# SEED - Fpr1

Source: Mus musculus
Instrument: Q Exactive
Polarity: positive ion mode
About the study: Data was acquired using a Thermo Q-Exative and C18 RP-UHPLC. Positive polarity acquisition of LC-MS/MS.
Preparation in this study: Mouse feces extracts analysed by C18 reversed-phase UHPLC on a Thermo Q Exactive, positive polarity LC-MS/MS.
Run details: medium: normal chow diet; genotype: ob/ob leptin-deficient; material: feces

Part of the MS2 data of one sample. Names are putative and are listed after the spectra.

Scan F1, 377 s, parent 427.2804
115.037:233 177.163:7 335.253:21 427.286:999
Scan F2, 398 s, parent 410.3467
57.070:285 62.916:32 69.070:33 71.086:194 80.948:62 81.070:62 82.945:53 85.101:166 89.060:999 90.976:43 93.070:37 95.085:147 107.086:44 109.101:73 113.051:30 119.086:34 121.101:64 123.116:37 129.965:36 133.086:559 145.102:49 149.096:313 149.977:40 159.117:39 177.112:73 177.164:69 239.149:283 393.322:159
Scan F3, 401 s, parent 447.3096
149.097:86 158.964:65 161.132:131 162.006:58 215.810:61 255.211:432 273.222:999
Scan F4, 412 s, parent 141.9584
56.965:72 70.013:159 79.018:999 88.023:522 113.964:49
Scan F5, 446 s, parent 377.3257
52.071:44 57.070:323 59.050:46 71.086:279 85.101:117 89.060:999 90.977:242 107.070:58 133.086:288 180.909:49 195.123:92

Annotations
F1 (427.2804): No confident match or formula.
F2 (410.3467): Ion C21H48NO6+, likely [M+NH4]+ of C21H44O6; structure open. Likely class: Organooxygen compounds.
Chance of each structure for C21H44O6 [M+NH4]+: 2-[2-[2-[2-(2-undecoxyethoxy)ethoxy]ethoxy]ethoxy]ethanol, CCCCCCCCCCCOCCOCCOCCOCCOCCO 0.26; CCCCCCCCCC(C)OCCOCCOCCOCCOCCO 0.22; not listed 0.52
F3 (447.3096): Ion C27H43O5+, likely [M+H]+ of C27H42O5; structure open.
Chance of each structure for C27H42O5 [M+H]+: CC1COC2(OC3CC4C5CCC6CC(O)CCC6(C)C5CCC4(C)C3C2C)C(O)C1=O 0.30; CC1C2C(CC3C4CCC5CC(O)CCC5(C)C4CCC32C)OC12CCC(C(=O)O)CO2 (in silico) 0.04; not listed 0.66
F4 (141.9584): No annotation.
F5 (377.3257): Composition C21H45O5+; not identified further. Likely class: Organooxygen compounds.
